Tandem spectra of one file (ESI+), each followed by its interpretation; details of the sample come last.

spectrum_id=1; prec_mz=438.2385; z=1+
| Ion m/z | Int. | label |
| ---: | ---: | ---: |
| 72.0808 | 22 | C4H10N+ |
| 129.1386 | 2 | C7H17N2+ |
| 147.0440 | 72 | C9H7O2+ coumaroyl acylium |
| 148.0472 | 2 |  |
| 172.1435 | 2 | C8H18N3O+ |
| 176.1070 | 2 |  |
| 203.1177 | 9 | C12H15N2O+ |
| 204.1019 | 100 | C12H14NO2+ |
| 205.1055 | 6 |  |
| 218.1176 | 7 |  |
| 221.1283 | 16 | C12H17N2O2+ |
| 274.1908 | 7 | C16H24N3O+ |
| 275.1748 | 32 | C16H23N2O2+ |
| 276.1791 | 3 |  |
| 292.2017 | 76 | C16H26N3O2+ |
| 293.2052 | 6 |  |
| 421.2119 | 4 | C25H29N2O4+ |
| 438.2381 | 10 | precursor |
Call: Neutral formula C25H31N3O4 ([M+H]+); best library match Dicoumaroyl Spermidine, SMILES c1cc(C=CC(=O)NCCCCNCCCNC(=O)C=Cc2ccc(O)cc2)ccc1O. (Benzenoids / Benzene and substituted derivatives). Retention 3.3 min.

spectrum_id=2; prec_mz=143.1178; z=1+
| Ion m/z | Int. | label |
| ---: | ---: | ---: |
| 60.9580 | 5 |  |
| 69.0700 | 27 | C5H9+ |
| 75.0553 | 39 | C2H7N2O+ |
| 79.0177 | 4 |  |
| 84.9597 | 9 |  |
| 86.0964 | 100 | C5H12N+ |
| 87.0552 | 2 |  |
| 87.0998 | 2 |  |
| 88.0231 | 8 |  |
| 97.0077 | 1 |  |
| 98.0963 | 2 |  |
| 120.0236 | 12 |  |
| 143.1178 | 25 | precursor |
Call: Ion formula C7H15N2O+; adduct and structure open. Class: Carboxylic acids and derivatives. May be an in-source fragment. (p = 1.00). Retention 3.2 min.

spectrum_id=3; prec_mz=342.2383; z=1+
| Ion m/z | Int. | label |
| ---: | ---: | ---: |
| 70.0652 | 51 | C4H8N+ |
| 86.0964 | 23 | C5H12N+ |
| 98.0600 | 2 | C5H8NO+ |
| 116.0706 | 1 |  |
| 120.0807 | 1 |  |
| 126.0549 | 2 | C6H8NO2+ |
| 183.1491 | 8 | C10H19N2O+ |
| 211.1438 | 4 | C11H19N2O2+ |
| 229.1545 | 100 | C11H21N2O3+ |
| 230.1577 | 4 |  |
| 342.2377 | 1 | precursor |
Call: C17H31N3O4, seen as [M+H]+. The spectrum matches diprotin A, CCC(C)C(N)C(=O)N1CCCC1C(=O)NC(C(=O)O)C(C)CC (MSI level 2). A positional isomer or stereoisomer could give the same spectrum. Belongs to Organic acids and derivatives / Carboxylic acids and derivatives. Retention 3.2 min.

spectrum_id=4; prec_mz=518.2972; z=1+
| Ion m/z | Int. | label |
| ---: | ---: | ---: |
| 70.0652 | 44 | C4H8N+ |
| 72.0809 | 22 | C4H10N+ |
| 86.0964 | 14 | C5H12N+ |
| 87.0997 | 1 |  |
| 101.0709 | 1 |  |
| 120.0808 | 16 | C8H10N+ |
| 159.0918 | 2 |  |
| 169.1337 | 1 |  |
| 173.0921 | 100 | C7H13N2O3+ |
| 174.0958 | 2 |  |
| 197.1286 | 4 |  |
| 199.1803 | 1 |  |
| 219.1492 | 50 | C13H19N2O+ |
| 220.1539 | 2 |  |
| 226.1183 | 2 |  |
| 247.1440 | 38 | C14H19N2O2+ |
| 248.1477 | 2 |  |
| 272.1598 | 6 | C12H22N3O4+ |
Call: Ion formula C26H40N5O6+; adduct and structure open. Class: Polypeptides. (p = 0.99). Retention 3.3 min.

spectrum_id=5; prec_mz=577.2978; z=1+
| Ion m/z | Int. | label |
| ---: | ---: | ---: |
| 70.0652 | 93 | C4H8N+ |
| 72.0808 | 57 | C4H10N+ |
| 101.0709 | 6 | C4H9N2O+ |
| 180.0767 | 16 | C8H10N3O2+ |
| 181.0609 | 5 | C8H9N2O3+ |
| 188.1027 | 6 | C7H14N3O3+ |
| 198.0872 | 35 | C8H12N3O3+ |
| 199.0717 | 6 |  |
| 216.0978 | 22 | C8H14N3O4+ |
| 234.1236 | 8 | C12H16N3O2+ |
| 252.1341 | 5 | C12H18N3O3+ |
| 263.1389 | 100 | C14H19N2O3+ |
| 264.1422 | 5 |  |
| 279.1454 | 11 | C13H19N4O3+ |
| 280.1287 | 14 | C13H18N3O4+ |
| 297.1556 | 30 | C13H21N4O4+ |
| 298.1376 | 6 |  |
| 315.1658 | 13 | C13H23N4O5+ |
Call: Likely formula C27H40N6O8 ([M+H]+, ion C27H41N6O8+). Class: Carboxylic acids and derivatives. (p = 0.99). Retention 3.3 min.
Possible structures for C27H40N6O8 [M+H]+ (probability): CC(C)C(NC(=O)C(CO)NC(=O)C(N)CCC(N)=O)C(=O)N1CCCC1C(=O)NC(Cc1ccccc1)C(=O)O (in silico) 0.18 | other 0.82

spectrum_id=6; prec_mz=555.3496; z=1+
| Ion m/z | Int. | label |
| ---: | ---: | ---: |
| 70.0652 | 44 | C4H8N+ |
| 86.0964 | 73 | C5H12N+ |
| 87.0553 | 15 | C3H7N2O+ |
| 128.1069 | 24 | C7H14NO+ |
| 199.1804 | 46 | C11H23N2O+ |
| 212.1027 | 7 | C9H14N3O3+ |
| 215.1389 | 100 | C10H19N2O3+ |
| 227.1751 | 38 | C12H23N2O2+ |
| 228.1344 | 6 | C10H18N3O3+ |
| 230.1138 | 5 | C9H16N3O4+ |
| 253.1182 | 11 | C12H17N2O4+ |
| 273.1802 | 7 | C13H25N2O4+ |
| 295.1285 | 24 | C14H19N2O5+ |
| 309.1807 | 12 | C16H25N2O4+ |
| 311.1710 | 6 | C14H23N4O4+ |
| 312.1548 | 12 | C14H22N3O5+ |
| 329.1816 | 7 | C14H25N4O5+ |
| 341.2173 | 5 | C16H29N4O4+ |
Call: Likely formula C26H46N6O7 ([M+H]+, ion C26H47N6O7+). Class: Polypeptides. (p = 0.99). Retention 3.3 min.

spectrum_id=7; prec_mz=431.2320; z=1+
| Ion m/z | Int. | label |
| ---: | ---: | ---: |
| 70.0652 | 82 | C4H8N+ |
| 86.0964 | 13 | C5H12N+ |
| 104.0526 | 1 |  |
| 127.0865 | 24 | C6H11N2O+ |
| 132.1017 | 1 |  |
| 173.1285 | 4 |  |
| 175.0900 | 14 | C7H15N2OS+ |
| 183.1495 | 3 |  |
| 201.1230 | 2 |  |
| 203.0851 | 2 |  |
| 229.1544 | 100 | C11H21N2O3+ |
| 230.1578 | 4 |  |
Call: Likely formula C19H34N4O5S ([M+H]+, ion C19H35N4O5S+). (p = 0.93). Retention 3.2 min.

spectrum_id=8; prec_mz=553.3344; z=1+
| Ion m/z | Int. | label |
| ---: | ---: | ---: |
| 70.0652 | 100 | C4H8N+ |
| 86.0964 | 10 | C5H12N+ |
| 129.1023 | 12 | C6H13N2O+ |
| 169.1338 | 6 | C9H17N2O+ |
| 183.1492 | 66 | C10H19N2O+ |
| 184.1081 | 5 | C8H14N3O2+ |
| 197.1288 | 4 |  |
| 211.1440 | 47 | C11H19N2O2+ |
| 212.1029 | 6 | C9H14N3O3+ |
| 228.1337 | 3 |  |
| 229.1546 | 50 | C11H21N2O3+ |
| 267.1337 | 12 | C13H19N2O4+ |
| 307.1752 | 3 |  |
| 308.1598 | 4 | C15H22N3O4+ |
| 309.1444 | 16 | C15H21N2O5+ |
| 325.1868 | 34 | C15H25N4O4+ |
| 326.1687 | 11 | C13H22N6O4+• |
| 343.1974 | 7 | C15H27N4O5+ |
Call: Likely formula C26H44N6O7 ([M+H]+, ion C26H45N6O7+). (p = 0.95). Retention 3.3 min.

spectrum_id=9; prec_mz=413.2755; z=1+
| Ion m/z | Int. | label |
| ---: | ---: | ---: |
| 56.0498 | 2 |  |
| 70.0652 | 88 | C4H8N+ |
| 71.0685 | 2 |  |
| 72.0807 | 2 | C4H10N+ |
| 86.0964 | 25 | C5H12N+ |
| 104.0528 | 5 |  |
| 120.0807 | 5 |  |
| 141.1018 | 2 | C7H13N2O+ |
| 157.1335 | 8 | C8H17N2O+ |
| 169.0972 | 2 | C8H13N2O2+ |
| 183.1492 | 18 | C10H19N2O+ |
| 185.1283 | 3 |  |
| 201.0694 | 2 |  |
| 203.1385 | 2 | C9H19N2O3+ |
| 211.1437 | 13 | C11H19N2O2+ |
| 229.1544 | 100 | C11H21N2O3+ |
| 230.1580 | 5 |  |
| 300.1913 | 5 | C14H26N3O4+ |
Call: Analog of diprotin A (CCC(C)C(N)C(=O)N1CCCC1C(=O)NC(C(=O)O)C(C)CC); mass difference +71.0371, +C3H5NO. Formula C20H36N4O5, [M+H]+. Retention 3.2 min.

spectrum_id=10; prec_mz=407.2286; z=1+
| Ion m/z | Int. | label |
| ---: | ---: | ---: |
| 69.0701 | 2 |  |
| 70.0650 | 2 |  |
| 83.0603 | 9 | C4H7N2+ |
| 84.0444 | 9 | C4H6NO+ |
| 86.0964 | 26 | C5H12N+ |
| 101.0710 | 8 | C4H9N2O+ |
| 120.0808 | 65 | C8H10N+ |
| 129.0658 | 28 | C5H9N2O2+ |
| 149.0598 | 2 |  |
| 166.0863 | 76 | C9H12NO2+ |
| 169.1337 | 9 | C9H17N2O+ |
| 196.1443 | 100 | C10H18N3O+ |
| 197.1285 | 70 | C10H17N2O2+ |
| 214.1548 | 55 | C10H20N3O2+ |
| 224.1393 | 23 | C11H18N3O2+ |
| 225.1233 | 2 |  |
| 242.1498 | 7 | C11H20N3O3+ |
| 389.2185 | 7 | C20H29N4O4+ |
Call: Likely formula C20H30N4O5 ([M+H]+, ion C20H31N4O5+). Class: Polypeptides. (p = 0.99). Retention 3.3 min.
Possible structures for C20H30N4O5 [M+H]+ (probability): Gln-Leu-Phe, CC(C)CC(NC(=O)C(N)CCC(N)=O)C(=O)NC(Cc1ccccc1)C(=O)O 0.43 | Gln-Ile-Phe, CCC(C)C(NC(=O)C(N)CCC(N)=O)C(=O)NC(Cc1ccccc1)C(=O)O 0.12 | other 0.45

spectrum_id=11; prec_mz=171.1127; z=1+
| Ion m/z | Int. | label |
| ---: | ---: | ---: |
| 69.0699 | 6 | C5H9+ |
| 75.0553 | 31 | C2H7N2O+ |
| 86.0964 | 100 | C5H12N+ |
| 87.0997 | 2 |  |
| 89.9398 | 1 |  |
| 128.9507 | 4 |  |
| 130.9663 | 3 |  |
| 143.1178 | 50 | C7H15N2O+ |
| 144.1213 | 2 |  |
| 146.9609 | 2 |  |
| 148.9769 | 5 |  |
Call: Ion formula C8H15N2O2+; adduct and structure open. (p = 1.00). Retention 3.2 min.
Possible structures (probability): Gly-Ile, CCC(C)C(NC(=O)CN)C(=O)O as [M+H-H2O]+ 0.30 | CCC(C)C1NC(=O)CNC1=O as [M+H]+ 0.07 | Gly-Leu, CC(C)CC(NC(=O)CN)C(=O)O as [M+H-H2O]+ 0.03 | other 0.60

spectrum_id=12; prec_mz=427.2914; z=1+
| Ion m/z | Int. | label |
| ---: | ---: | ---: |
| 70.0652 | 100 | C4H8N+ |
| 72.0809 | 20 | C4H10N+ |
| 86.0964 | 31 | C5H12N+ |
| 116.0710 | 3 |  |
| 120.0808 | 2 |  |
| 159.0914 | 5 | C10H11N2+ |
| 169.1335 | 40 | C9H17N2O+ |
| 171.1490 | 10 | C9H19N2O+ |
| 183.1489 | 6 | C10H19N2O+ |
| 185.1648 | 15 | C10H21N2O+ |
| 197.1284 | 31 | C10H17N2O2+ |
| 211.1442 | 5 | C11H19N2O2+ |
| 213.1593 | 5 | C11H21N2O2+ |
| 215.1389 | 80 | C10H19N2O3+ |
| 216.1427 | 4 |  |
| 229.1546 | 52 | C11H21N2O3+ |
| 231.1701 | 5 | C11H23N2O3+ |
| 328.2230 | 3 |  |
Call: Likely formula C21H38N4O5 ([M+H]+, ion C21H39N4O5+). Class: Polypeptides. (p = 0.95). Retention 3.3 min.
Possible structures for C21H38N4O5 [M+H]+ (probability): CC(C)CC(NC(=O)C(N)C(C)C)C(=O)N1CCCC1C(=O)NC(C(=O)O)C(C)C 0.15 | CCC(C)C(NC(=O)C(N)C(C)C)C(=O)N1CCCC1C(=O)NC(C(=O)O)C(C)C (in silico) 0.07 | other 0.78

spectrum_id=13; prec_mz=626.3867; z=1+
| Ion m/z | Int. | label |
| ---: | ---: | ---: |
| 70.0652 | 39 | C4H8N+ |
| 72.0808 | 19 | C4H10N+ |
| 86.0964 | 70 | C5H12N+ |
| 157.0971 | 7 | C7H13N2O2+ |
| 169.0972 | 12 | C8H13N2O2+ |
| 169.1335 | 81 | C9H17N2O+ |
| 171.1128 | 6 | C8H15N2O2+ |
| 183.1128 | 7 | C9H15N2O2+ |
| 189.1232 | 16 | C8H17N2O3+ |
| 197.1283 | 100 | C10H17N2O2+ |
| 225.1596 | 11 | C12H21N2O2+ |
| 242.1497 | 9 | C11H20N3O3+ |
| 268.1657 | 10 | C13H22N3O3+ |
| 270.1809 | 41 | C13H24N3O3+ |
| 286.1758 | 83 | C13H24N3O4+ |
| 296.1969 | 6 | C15H26N3O3+ |
| 313.2229 | 7 | C15H29N4O3+ |
| 357.2127 | 7 | C16H29N4O5+ |
Call: Likely formula C29H51N7O8 ([M+H]+, ion C29H52N7O8+). Class: Polypeptides. (p = 0.92). Retention 3.2 min.

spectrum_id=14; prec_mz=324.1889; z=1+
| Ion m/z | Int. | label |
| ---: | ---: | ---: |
| 70.0652 | 8 | C4H8N+ |
| 81.0334 | 3 |  |
| 84.0445 | 1 |  |
| 86.0964 | 7 | C5H12N+ |
| 98.0210 | 5 | C2H5NNaO2+ |
| 109.0286 | 2 |  |
| 120.0808 | 3 |  |
| 154.0838 | 20 | C6H13NNaO2+ |
| 163.0387 | 30 | C9H7O3+ |
| 165.0996 | 1 |  |
| 187.1432 | 1 |  |
| 193.0956 | 2 |  |
| 211.1051 | 100 | C8H16N2NaO3+ |
| 212.1092 | 5 |  |
| 215.1392 | 1 |  |
| 266.1620 | 2 |  |
| 307.0826 | 2 |  |
| 324.1890 | 91 | precursor |
Call: Likely formula C14H27N3O4 ([M+Na]+, ion C14H27N3NaO4+). (p = 0.94). Retention 3.3 min.

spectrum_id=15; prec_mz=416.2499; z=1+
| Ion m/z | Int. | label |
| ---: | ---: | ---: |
| 70.0652 | 4 |  |
| 72.0808 | 10 | C4H10N+ |
| 86.0964 | 100 | C5H12N+ |
| 87.0997 | 6 |  |
| 132.1018 | 11 | C6H14NO2+ |
| 143.1178 | 14 | C7H15N2O+ |
| 171.1127 | 6 | C8H15N2O2+ |
| 172.0716 | 10 | C6H10N3O3+ |
| 185.1647 | 33 | C10H21N2O+ |
| 186.1682 | 6 |  |
| 189.1230 | 4 | C8H17N2O3+ |
| 199.1802 | 2 |  |
| 202.1071 | 2 |  |
| 203.1389 | 16 | C9H19N2O3+ |
| 204.1420 | 2 |  |
| 213.1594 | 18 | C11H21N2O2+ |
| 214.1630 | 4 |  |
| 285.1558 | 3 |  |
Call: Likely formula C18H33N5O6 ([M+H]+, ion C18H34N5O6+). Class: Polypeptides. (p = 0.99). Retention 3.2 min.

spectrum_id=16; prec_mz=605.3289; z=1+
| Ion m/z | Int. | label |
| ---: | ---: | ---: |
| 70.0652 | 25 | C4H8N+ |
| 86.0964 | 2 |  |
| 101.0709 | 3 |  |
| 120.0807 | 13 | C8H10N+ |
| 130.0499 | 4 |  |
| 143.1177 | 2 |  |
| 147.0763 | 31 | C5H11N2O3+ |
| 187.1440 | 30 | C9H19N2O2+ |
| 188.1476 | 1 |  |
| 215.1389 | 17 | C10H19N2O3+ |
| 217.1334 | 6 | C13H17N2O+ |
| 226.1183 | 1 |  |
| 227.1023 | 8 | C10H15N2O4+ |
| 244.1290 | 100 | C10H18N3O4+ |
| 245.1301 | 9 |  |
| 391.1970 | 6 | C19H27N4O5+ |
Call: Likely formula C29H44N6O8 ([M+H]+, ion C29H45N6O8+). Class: Polypeptides. (p = 0.97). Retention 3.2 min.

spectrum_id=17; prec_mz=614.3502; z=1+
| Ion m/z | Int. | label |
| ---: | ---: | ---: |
| 70.0288 | 2 |  |
| 70.0652 | 22 | C4H8N+ |
| 86.0964 | 4 | C5H12N+ |
| 87.0553 | 100 | C3H7N2O+ |
| 141.0658 | 3 |  |
| 159.0764 | 5 | C6H11N2O3+ |
| 183.1127 | 3 |  |
| 200.1392 | 11 | C9H18N3O2+ |
| 202.0826 | 2 |  |
| 227.1140 | 2 |  |
| 229.1545 | 44 | C11H21N2O3+ |
| 230.1588 | 2 |  |
| 245.1245 | 3 |  |
| 255.1085 | 11 | C10H15N4O4+ |
| 270.1451 | 3 |  |
| 273.1191 | 26 | C10H17N4O5+ |
| 341.1807 | 5 |  |
| 358.2079 | 6 |  |
Call: Likely formula C27H47N7O9 ([M+H]+, ion C27H48N7O9+). Class: Polypeptides. (p = 0.97). Retention 3.2 min.

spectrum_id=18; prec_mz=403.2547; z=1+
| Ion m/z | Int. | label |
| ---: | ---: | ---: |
| 69.0700 | 2 |  |
| 74.0600 | 3 |  |
| 86.0964 | 100 | C5H12N+ |
| 87.0996 | 2 |  |
| 101.0709 | 3 |  |
| 131.0814 | 2 |  |
| 132.1019 | 3 |  |
| 142.1227 | 1 |  |
| 143.1178 | 7 | C7H15N2O+ |
| 159.0764 | 11 | C6H11N2O3+ |
| 171.1127 | 3 |  |
| 187.1440 | 35 | C9H19N2O2+ |
| 188.1477 | 1 |  |
| 189.1231 | 2 |  |
| 215.1388 | 3 |  |
| 245.1858 | 3 |  |
| 272.1600 | 2 |  |
Call: Likely formula C18H34N4O6 ([M+H]+, ion C18H35N4O6+). Class: Polypeptides. (p = 0.96). Retention 3.3 min.

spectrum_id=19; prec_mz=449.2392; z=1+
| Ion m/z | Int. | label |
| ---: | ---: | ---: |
| 70.0652 | 100 | C4H8N+ |
| 71.0685 | 1 |  |
| 72.0808 | 3 |  |
| 86.0965 | 1 |  |
| 114.0912 | 1 |  |
| 120.0810 | 1 |  |
| 159.1128 | 19 | C7H15N2O2+ |
| 166.0863 | 2 |  |
| 187.1078 | 2 |  |
| 217.1328 | 2 |  |
| 263.1388 | 74 | C14H19N2O3+ |
| 264.1421 | 5 |  |
Call: Likely formula C22H32N4O6 ([M+H]+, ion C22H33N4O6+). Class: Carboxylic acids and derivatives. (p = 0.99). Retention 3.3 min.
Possible structures for C22H32N4O6 [M+H]+ (probability): CC(C)C(NC(=O)C(N)CO)C(=O)N1CCCC1C(=O)NC(Cc1ccccc1)C(=O)O (in silico) 0.21 | other 0.79

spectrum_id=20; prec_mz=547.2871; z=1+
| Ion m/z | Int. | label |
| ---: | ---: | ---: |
| 86.0964 | 10 | C5H12N+ |
| 120.0656 | 8 | C4H10NO3+ |
| 130.0651 | 6 | C9H8N+ |
| 132.0807 | 4 | C9H10N+ |
| 159.0916 | 100 | C10H11N2+ |
| 170.0599 | 38 | C11H8NO+ |
| 181.0606 | 7 | C8H9N2O3+ |
| 187.0864 | 14 | C11H11N2O+ |
| 198.1278 | 4 |  |
| 204.1129 | 37 | C11H14N3O+ |
| 214.1549 | 4 | C10H20N3O2+ |
| 215.1181 | 6 | C13H15N2O+ |
| 225.1019 | 4 | C14H13N2O+ |
| 287.1499 | 6 | C15H19N4O2+ |
| 298.1182 | 41 | C16H16N3O3+ |
| 315.1447 | 26 |  |
| 343.1979 | 4 | C15H27N4O5+ |
| 366.1820 | 4 |  |
Call: Likely formula C26H38N6O7 ([M+H]+, ion C26H39N6O7+). Class: Polypeptides. (p = 0.99). Retention 3.3 min.

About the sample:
Organism listed for the study: Mammalia
Mass spectrometer: Q Exactive
Preparation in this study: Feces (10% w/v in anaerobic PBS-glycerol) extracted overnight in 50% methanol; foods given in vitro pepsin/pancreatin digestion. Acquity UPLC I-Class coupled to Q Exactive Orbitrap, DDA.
This injection: material: in vitro digested food; method: LC-MS/MS, Q Exactive, DDA; extract: 50% methanol
Project: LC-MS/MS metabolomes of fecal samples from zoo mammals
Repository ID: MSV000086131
